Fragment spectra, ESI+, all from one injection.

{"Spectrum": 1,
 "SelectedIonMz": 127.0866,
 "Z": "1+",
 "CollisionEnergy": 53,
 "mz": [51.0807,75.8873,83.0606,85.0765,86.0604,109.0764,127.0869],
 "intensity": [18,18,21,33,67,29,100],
 "assignment": ["","","C4H7N2+ loss of C2H4O","C4H9N2+ loss of C2H2O","C4H8NO+ loss of C2H3N","C6H9N2+ loss of H2O","C6H11N2O+ precursor"]}
-> Ion formula C6H11N2O+; adduct and structure open. Confidence 1.00. Retention 852 s.

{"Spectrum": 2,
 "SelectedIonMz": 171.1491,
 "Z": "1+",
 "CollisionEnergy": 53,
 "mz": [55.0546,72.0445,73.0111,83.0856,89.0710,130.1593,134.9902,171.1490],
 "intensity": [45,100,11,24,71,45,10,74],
 "assignment": ["C4H7+","C3H6NO+ loss of C6H13N","","C6H11+ loss of C3H8N2O","C3H9N2O+ loss of C6H10","","","C9H19N2O+ precursor"]}
-> C9H19N2O+; most likely C9H18N2O as [M+H]+. No structure assigned. Confidence 0.93. Retention 855 s.
Structure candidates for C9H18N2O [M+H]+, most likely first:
0.26 3-Cyclohexyl-1,1-dimethylurea, CN(C)C(=O)NC1CCCCC1
0.74 none of these

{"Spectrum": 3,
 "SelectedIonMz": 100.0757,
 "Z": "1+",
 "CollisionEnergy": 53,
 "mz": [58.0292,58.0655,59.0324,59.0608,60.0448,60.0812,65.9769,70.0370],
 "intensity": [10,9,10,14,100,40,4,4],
 "assignment": ["C2H4NO+ loss of C3H6","C3H8N+ loss of C2H2O","","","C2H6NO+ loss of C3H4","","",""]}
-> Ion formula C5H10NO+; adduct and structure open. Confidence 1.00. Retention 810 s.

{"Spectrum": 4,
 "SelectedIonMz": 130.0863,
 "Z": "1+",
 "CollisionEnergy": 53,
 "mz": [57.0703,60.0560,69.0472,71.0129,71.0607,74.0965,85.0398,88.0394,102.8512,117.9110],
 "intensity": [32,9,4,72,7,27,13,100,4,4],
 "assignment": ["C4H9+ loss of C2H3NO2","","","C3H3O2+ loss of C3H9N","","C4H12N+ loss of C2O2","","C3H6NO2+ loss of C3H6","",""]}
-> C6H12NO2+; most likely C6H11NO2 as [M+H]+. No structure assigned. Confidence 0.93. Retention 816 s.
Structure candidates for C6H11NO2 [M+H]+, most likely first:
0.09 CC(C)NC(=O)C=CO (in silico)
0.03 3-propoxyprop-2-enamide, CCCOC=CC(N)=O
0.03 3-hydroxy-N-propylprop-2-enamide, CCCNC(=O)C=CO
0.85 none of these

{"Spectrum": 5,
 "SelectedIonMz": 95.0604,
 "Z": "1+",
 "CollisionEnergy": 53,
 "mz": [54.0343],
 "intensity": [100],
 "assignment": ["C3H4N+ loss of C2H3N"]}
-> Ion formula C5H7N2+; adduct and structure open. Confidence 1.00. Retention 884 s.

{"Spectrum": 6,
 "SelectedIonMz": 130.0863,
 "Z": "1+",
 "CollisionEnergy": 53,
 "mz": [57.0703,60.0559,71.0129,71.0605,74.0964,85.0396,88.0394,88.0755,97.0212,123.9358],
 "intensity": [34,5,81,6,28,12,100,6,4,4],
 "assignment": ["C4H9+ loss of C2H3NO2","","C3H3O2+ loss of C3H9N","","C4H12N+ loss of C2O2","","C3H6NO2+ loss of C3H6","C4H10NO+ loss of C2H2O","",""]}
-> C6H12NO2+; most likely C6H11NO2 as [M+H]+. No structure assigned. Confidence 0.93. Retention 884 s.
Structure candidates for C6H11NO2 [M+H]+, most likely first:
0.09 CC(C)NC(=O)C=CO (in silico)
0.03 3-propoxyprop-2-enamide, CCCOC=CC(N)=O
0.03 3-hydroxy-N-propylprop-2-enamide, CCCNC(=O)C=CO
0.85 none of these

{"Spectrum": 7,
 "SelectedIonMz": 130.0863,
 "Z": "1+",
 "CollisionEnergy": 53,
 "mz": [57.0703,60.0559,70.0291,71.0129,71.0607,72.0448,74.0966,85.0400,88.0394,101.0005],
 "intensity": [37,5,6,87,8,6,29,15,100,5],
 "assignment": ["C4H9+ loss of C2H3NO2","","C3H4NO+ loss of C3H8O","C3H3O2+ loss of C3H9N","","C3H6NO+ loss of C3H6O","C4H12N+ loss of C2O2","","C3H6NO2+ loss of C3H6",""]}
-> C6H12NO2+; most likely C6H11NO2 as [M+H]+. No structure assigned. Confidence 0.93. Retention 862 s.
Structure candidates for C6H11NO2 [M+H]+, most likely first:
0.09 CC(C)NC(=O)C=CO (in silico)
0.03 3-propoxyprop-2-enamide, CCCOC=CC(N)=O
0.03 3-hydroxy-N-propylprop-2-enamide, CCCNC(=O)C=CO
0.85 none of these

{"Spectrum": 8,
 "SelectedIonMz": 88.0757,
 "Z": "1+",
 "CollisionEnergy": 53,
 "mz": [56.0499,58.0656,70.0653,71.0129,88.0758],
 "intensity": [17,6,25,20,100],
 "assignment": ["C3H6N+ loss of CH4O","C3H8N+ loss of CH2O","C4H8N+ loss of H2O","","C4H10NO+ precursor"]}
-> C4H10NO+; most likely C4H9NO as [M+H]+. No structure assigned. Confidence 0.94. Retention 842 s.
Structure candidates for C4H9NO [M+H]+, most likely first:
0.23 2-(1-Aziridinyl)ethanol, OCCN1CC1
0.06 Morpholine, C1COCCN1
0.05 butanal oxime, CCCC=NO
0.04 N-butan-2-ylidenehydroxylamine, CCC(C)=NO
0.04 2-methylpropanal oxime, CC(C)C=NO
0.58 none of these

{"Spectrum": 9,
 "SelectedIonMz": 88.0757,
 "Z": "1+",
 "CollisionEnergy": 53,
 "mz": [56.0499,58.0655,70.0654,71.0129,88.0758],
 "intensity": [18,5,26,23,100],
 "assignment": ["C3H6N+ loss of CH4O","C3H8N+ loss of CH2O","C4H8N+ loss of H2O","","C4H10NO+ precursor"]}
-> C4H10NO+; most likely C4H9NO as [M+H]+. No structure assigned. Confidence 0.95. Retention 864 s.
Structure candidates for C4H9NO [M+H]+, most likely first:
0.29 2-(1-Aziridinyl)ethanol, OCCN1CC1
0.09 Morpholine, C1COCCN1
0.08 N-butan-2-ylidenehydroxylamine, CCC(C)=NO
0.08 butanal oxime, CCCC=NO
0.46 none of these

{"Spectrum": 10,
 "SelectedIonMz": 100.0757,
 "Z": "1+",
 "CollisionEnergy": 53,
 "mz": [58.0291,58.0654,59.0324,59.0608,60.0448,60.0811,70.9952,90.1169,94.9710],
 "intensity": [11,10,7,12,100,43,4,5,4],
 "assignment": ["C2H4NO+ loss of C3H6","C3H8N+ loss of C2H2O","","","C2H6NO+ loss of C3H4","","","",""]}
-> Ion formula C5H10NO+; adduct and structure open. Confidence 1.00. Retention 832 s.

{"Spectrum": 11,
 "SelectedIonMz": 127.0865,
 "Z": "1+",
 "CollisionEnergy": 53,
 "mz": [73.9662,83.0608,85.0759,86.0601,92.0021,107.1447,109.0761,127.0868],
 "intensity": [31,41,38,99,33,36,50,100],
 "assignment": ["","C4H7N2+ loss of C2H4O","C4H9N2+ loss of C2H2O","C4H8NO+ loss of C2H3N","","","C6H9N2+ loss of H2O","C6H11N2O+ precursor"]}
-> Ion formula C6H11N2O+; adduct and structure open. Confidence 0.99. Retention 875 s.

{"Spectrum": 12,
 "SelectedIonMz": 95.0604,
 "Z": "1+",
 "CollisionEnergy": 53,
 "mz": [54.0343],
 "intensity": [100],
 "assignment": ["C3H4N+ loss of C2H3N"]}
-> Ion formula C5H7N2+; adduct and structure open. Confidence 1.00. Retention 861 s.

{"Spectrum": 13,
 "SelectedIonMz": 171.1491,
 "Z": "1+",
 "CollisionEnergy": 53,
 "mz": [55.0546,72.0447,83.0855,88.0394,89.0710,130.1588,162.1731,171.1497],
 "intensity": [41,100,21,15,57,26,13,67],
 "assignment": ["C4H7+","C3H6NO+ loss of C6H13N","C6H11+ loss of C3H8N2O","","C3H9N2O+ loss of C6H10","","","C9H19N2O+ precursor"]}
-> C9H19N2O+; most likely C9H18N2O as [M+H]+. No structure assigned. Confidence 0.92. Retention 810 s.
Structure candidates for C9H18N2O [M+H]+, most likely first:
0.26 3-Cyclohexyl-1,1-dimethylurea, CN(C)C(=O)NC1CCCCC1
0.74 none of these

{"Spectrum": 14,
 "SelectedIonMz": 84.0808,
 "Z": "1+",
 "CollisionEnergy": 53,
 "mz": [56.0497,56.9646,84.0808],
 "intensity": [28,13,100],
 "assignment": ["C3H6N+ loss of C2H4","","C5H10N+ precursor"]}
-> Ion formula C5H10N+; adduct and structure open. Confidence 1.00. Retention 885 s.

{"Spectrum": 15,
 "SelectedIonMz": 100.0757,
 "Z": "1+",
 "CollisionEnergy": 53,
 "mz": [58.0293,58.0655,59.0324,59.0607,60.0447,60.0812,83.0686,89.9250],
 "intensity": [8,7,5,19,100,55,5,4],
 "assignment": ["C2H4NO+ loss of C3H6","C3H8N+ loss of C2H2O","","","C2H6NO+ loss of C3H4","","",""]}
-> Ion formula C5H10NO+; adduct and structure open. Confidence 1.00. Retention 787 s.

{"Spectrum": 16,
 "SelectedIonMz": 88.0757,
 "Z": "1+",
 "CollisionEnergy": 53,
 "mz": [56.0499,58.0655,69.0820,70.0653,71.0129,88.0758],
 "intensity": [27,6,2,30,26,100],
 "assignment": ["C3H6N+ loss of CH4O","C3H8N+ loss of CH2O","","C4H8N+ loss of H2O","","C4H10NO+ precursor"]}
-> C4H10NO+; most likely C4H9NO as [M+H]+. No structure assigned. Confidence 0.94. Retention 797 s.
Structure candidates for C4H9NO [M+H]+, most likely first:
0.23 2-(1-Aziridinyl)ethanol, OCCN1CC1
0.06 Morpholine, C1COCCN1
0.05 butanal oxime, CCCC=NO
0.04 N-butan-2-ylidenehydroxylamine, CCC(C)=NO
0.04 2-methylpropanal oxime, CC(C)C=NO
0.58 none of these

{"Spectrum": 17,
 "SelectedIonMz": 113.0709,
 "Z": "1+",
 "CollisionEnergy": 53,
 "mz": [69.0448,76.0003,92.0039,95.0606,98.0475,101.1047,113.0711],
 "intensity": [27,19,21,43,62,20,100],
 "assignment": ["C3H5N2+ loss of C2H4O","","","C5H7N2+ loss of H2O","","","C5H9N2O+ precursor"]}
-> Ion formula C5H9N2O+; adduct and structure open. Confidence 0.99. Retention 846 s.

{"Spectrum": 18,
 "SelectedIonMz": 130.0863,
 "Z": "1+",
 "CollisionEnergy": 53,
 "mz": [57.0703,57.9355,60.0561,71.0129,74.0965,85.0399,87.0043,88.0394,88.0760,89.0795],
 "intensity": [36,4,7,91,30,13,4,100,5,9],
 "assignment": ["C4H9+ loss of C2H3NO2","","","C3H3O2+ loss of C3H9N","C4H12N+ loss of C2O2","","","C3H6NO2+ loss of C3H6","C4H10NO+ loss of C2H2O",""]}
-> C6H12NO2+; most likely C6H11NO2 as [M+H]+. No structure assigned. Confidence 0.93. Retention 839 s.
Structure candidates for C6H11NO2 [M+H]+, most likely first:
0.09 CC(C)NC(=O)C=CO (in silico)
0.03 3-propoxyprop-2-enamide, CCCOC=CC(N)=O
0.03 3-hydroxy-N-propylprop-2-enamide, CCCNC(=O)C=CO
0.85 none of these

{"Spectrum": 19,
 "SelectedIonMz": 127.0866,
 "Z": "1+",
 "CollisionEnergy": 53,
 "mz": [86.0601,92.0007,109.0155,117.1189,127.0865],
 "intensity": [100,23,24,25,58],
 "assignment": ["C4H8NO+ loss of C2H3N","","","","C6H11N2O+ precursor"]}
-> Ion formula C6H11N2O+; adduct and structure open. Confidence 0.93. Retention 807 s.

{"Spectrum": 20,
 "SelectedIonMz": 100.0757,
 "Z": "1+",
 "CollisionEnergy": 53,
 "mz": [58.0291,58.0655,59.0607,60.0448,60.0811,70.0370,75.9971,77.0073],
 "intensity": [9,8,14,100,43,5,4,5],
 "assignment": ["C2H4NO+ loss of C3H6","C3H8N+ loss of C2H2O","","C2H6NO+ loss of C3H4","","","",""]}
-> Ion formula C5H10NO+; adduct and structure open. Confidence 1.00. Retention 878 s.

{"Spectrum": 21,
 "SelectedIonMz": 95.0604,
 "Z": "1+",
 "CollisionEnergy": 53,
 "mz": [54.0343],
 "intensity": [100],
 "assignment": ["C3H4N+ loss of C2H3N"]}
-> Ion formula C5H7N2+; adduct and structure open. Confidence 1.00. Retention 816 s.

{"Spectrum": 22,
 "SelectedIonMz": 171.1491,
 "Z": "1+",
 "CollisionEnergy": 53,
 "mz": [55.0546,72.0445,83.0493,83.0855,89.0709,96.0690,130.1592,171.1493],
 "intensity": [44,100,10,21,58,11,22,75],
 "assignment": ["C4H7+","C3H6NO+ loss of C6H13N","C5H7O+ loss of C4H12N2","C6H11+ loss of C3H8N2O","C3H9N2O+ loss of C6H10","","","C9H19N2O+ precursor"]}
-> C9H19N2O+; most likely C9H18N2O as [M+H]+. No structure assigned. Confidence 0.93. Retention 877 s.
Structure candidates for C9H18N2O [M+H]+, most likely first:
0.26 3-Cyclohexyl-1,1-dimethylurea, CN(C)C(=O)NC1CCCCC1
0.74 none of these

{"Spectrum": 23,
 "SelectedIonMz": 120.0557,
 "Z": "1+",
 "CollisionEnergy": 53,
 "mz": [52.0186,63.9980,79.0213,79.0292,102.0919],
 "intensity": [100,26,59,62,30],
 "assignment": ["C3H2N+ loss of C3H4N2","","","C4H3N2+ loss of C2H3N",""]}
-> Ion formula C6H6N3+; adduct and structure open. Confidence 0.98. Retention 800 s.

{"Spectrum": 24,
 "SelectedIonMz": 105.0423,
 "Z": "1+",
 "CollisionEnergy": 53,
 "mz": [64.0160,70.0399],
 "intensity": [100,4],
 "assignment": ["C2H3NNa+ loss of C2H3N",""]}
-> Ion formula C4H6N2Na+; adduct and structure open. This ion alone may not settle the call. Confidence 0.98. Retention 797 s.

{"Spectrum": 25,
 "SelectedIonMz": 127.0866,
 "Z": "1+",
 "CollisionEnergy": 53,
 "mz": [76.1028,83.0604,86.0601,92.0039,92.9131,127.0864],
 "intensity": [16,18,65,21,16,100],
 "assignment": ["","C4H7N2+ loss of C2H4O","C4H8NO+ loss of C2H3N","","","C6H11N2O+ precursor"]}
-> Ion formula C6H11N2O+; adduct and structure open. Confidence 0.99. Retention 784 s.

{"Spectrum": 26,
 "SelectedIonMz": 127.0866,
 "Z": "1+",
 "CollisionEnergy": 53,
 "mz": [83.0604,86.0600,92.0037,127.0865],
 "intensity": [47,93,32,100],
 "assignment": ["C4H7N2+ loss of C2H4O","C4H8NO+ loss of C2H3N","","C6H11N2O+ precursor"]}
-> Ion formula C6H11N2O+; adduct and structure open. Confidence 0.99. Retention 829 s.

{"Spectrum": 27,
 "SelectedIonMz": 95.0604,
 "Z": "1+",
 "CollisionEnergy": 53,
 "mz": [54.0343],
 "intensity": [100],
 "assignment": ["C3H4N+ loss of C2H3N"]}
-> Ion formula C5H7N2+; adduct and structure open. Confidence 1.00. Retention 839 s.

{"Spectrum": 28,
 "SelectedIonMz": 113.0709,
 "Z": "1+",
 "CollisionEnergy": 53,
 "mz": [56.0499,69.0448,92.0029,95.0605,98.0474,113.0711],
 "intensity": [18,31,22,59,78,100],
 "assignment": ["C3H6N+ loss of C2H3NO","C3H5N2+ loss of C2H4O","","C5H7N2+ loss of H2O","","C5H9N2O+ precursor"]}
-> Ion formula C5H9N2O+; adduct and structure open. Confidence 0.99. Retention 778 s.

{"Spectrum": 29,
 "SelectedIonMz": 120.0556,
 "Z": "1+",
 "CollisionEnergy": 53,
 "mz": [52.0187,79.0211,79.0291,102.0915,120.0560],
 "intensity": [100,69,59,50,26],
 "assignment": ["C3H2N+ loss of C3H4N2","","C4H3N2+ loss of C2H3N","","C6H6N3+ precursor"]}
-> Ion formula C6H6N3+; adduct and structure open. Confidence 0.98. Retention 823 s.

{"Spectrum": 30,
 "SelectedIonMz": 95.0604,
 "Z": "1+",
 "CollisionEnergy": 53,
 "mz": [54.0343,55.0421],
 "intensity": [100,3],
 "assignment": ["C3H4N+ loss of C2H3N",""]}
-> Ion formula C5H7N2+; adduct and structure open. Confidence 1.00. Retention 793 s.

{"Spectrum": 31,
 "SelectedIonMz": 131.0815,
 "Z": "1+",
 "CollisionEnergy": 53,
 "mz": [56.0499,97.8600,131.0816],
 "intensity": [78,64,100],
 "assignment": ["C3H6N+ loss of C2H5NO2","","C5H11N2O2+ precursor"]}
-> Ion formula C5H11N2O2+; adduct and structure open. This ion alone may not settle the call. Confidence 0.95. Retention 875 s.

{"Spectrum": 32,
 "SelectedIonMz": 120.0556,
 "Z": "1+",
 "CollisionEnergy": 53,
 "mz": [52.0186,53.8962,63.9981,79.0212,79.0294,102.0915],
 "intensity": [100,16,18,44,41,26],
 "assignment": ["C3H2N+ loss of C3H4N2","","","","C4H3N2+ loss of C2H3N",""]}
-> Ion formula C6H6N3+; adduct and structure open. Confidence 0.98. Retention 778 s.

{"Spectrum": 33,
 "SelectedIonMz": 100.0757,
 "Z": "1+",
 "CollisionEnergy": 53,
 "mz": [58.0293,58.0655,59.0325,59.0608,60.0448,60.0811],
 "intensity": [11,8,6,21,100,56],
 "assignment": ["C2H4NO+ loss of C3H6","C3H8N+ loss of C2H2O","","","C2H6NO+ loss of C3H4",""]}
-> Ion formula C5H10NO+; adduct and structure open. Confidence 1.00. Retention 855 s.

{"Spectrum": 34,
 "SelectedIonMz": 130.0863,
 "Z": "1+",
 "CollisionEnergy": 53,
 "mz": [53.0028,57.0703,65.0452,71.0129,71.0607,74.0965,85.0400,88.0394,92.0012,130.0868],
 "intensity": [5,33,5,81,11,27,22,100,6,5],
 "assignment": ["C3HO+ loss of C3H11NO","C4H9+ loss of C2H3NO2","","C3H3O2+ loss of C3H9N","","C4H12N+ loss of C2O2","","C3H6NO2+ loss of C3H6","","C6H12NO2+ precursor"]}
-> C6H12NO2+; most likely C6H11NO2 as [M+H]+. No structure assigned. Confidence 0.93. Retention 794 s.
Structure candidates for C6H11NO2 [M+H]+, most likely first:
0.09 CC(C)NC(=O)C=CO (in silico)
0.03 3-propoxyprop-2-enamide, CCCOC=CC(N)=O
0.03 3-hydroxy-N-propylprop-2-enamide, CCCNC(=O)C=CO
0.85 none of these

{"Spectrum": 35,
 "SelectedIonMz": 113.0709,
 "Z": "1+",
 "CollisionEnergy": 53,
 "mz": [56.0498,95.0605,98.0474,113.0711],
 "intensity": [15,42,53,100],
 "assignment": ["C3H6N+ loss of C2H3NO","C5H7N2+ loss of H2O","","C5H9N2O+ precursor"]}
-> C5H9N2O+; most likely C5H8N2O as [M+H]+. No structure assigned. Confidence 0.90. Retention 823 s.

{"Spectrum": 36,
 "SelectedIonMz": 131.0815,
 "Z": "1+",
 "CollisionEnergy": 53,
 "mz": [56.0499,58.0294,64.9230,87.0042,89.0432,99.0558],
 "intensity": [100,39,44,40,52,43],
 "assignment": ["C3H6N+ loss of C2H5NO2","C2H4NO+ loss of C3H7NO","","","","C4H7N2O+ loss of CH4O"]}
-> Ion formula C5H11N2O2+; adduct and structure open. Confidence 0.91. Retention 852 s.

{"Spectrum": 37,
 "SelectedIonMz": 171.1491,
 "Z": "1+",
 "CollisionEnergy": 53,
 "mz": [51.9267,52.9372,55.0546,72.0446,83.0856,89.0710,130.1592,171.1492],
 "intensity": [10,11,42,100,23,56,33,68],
 "assignment": ["","","C4H7+","C3H6NO+ loss of C6H13N","C6H11+ loss of C3H8N2O","C3H9N2O+ loss of C6H10","","C9H19N2O+ precursor"]}
-> C9H19N2O+; most likely C9H18N2O as [M+H]+. No structure assigned. Confidence 0.93. Retention 787 s.
Structure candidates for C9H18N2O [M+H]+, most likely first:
0.26 3-Cyclohexyl-1,1-dimethylurea, CN(C)C(=O)NC1CCCCC1
0.74 none of these

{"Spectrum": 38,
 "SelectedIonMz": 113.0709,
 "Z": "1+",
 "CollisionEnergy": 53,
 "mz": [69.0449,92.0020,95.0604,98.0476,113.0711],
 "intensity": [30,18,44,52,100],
 "assignment": ["C3H5N2+ loss of C2H4O","","C5H7N2+ loss of H2O","","C5H9N2O+ precursor"]}
-> Ion formula C5H9N2O+; adduct and structure open. Confidence 0.99. Retention 868 s.

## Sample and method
Acquired on: Thermo Q Exactive Orbitrap
Run type: blank
Dataset: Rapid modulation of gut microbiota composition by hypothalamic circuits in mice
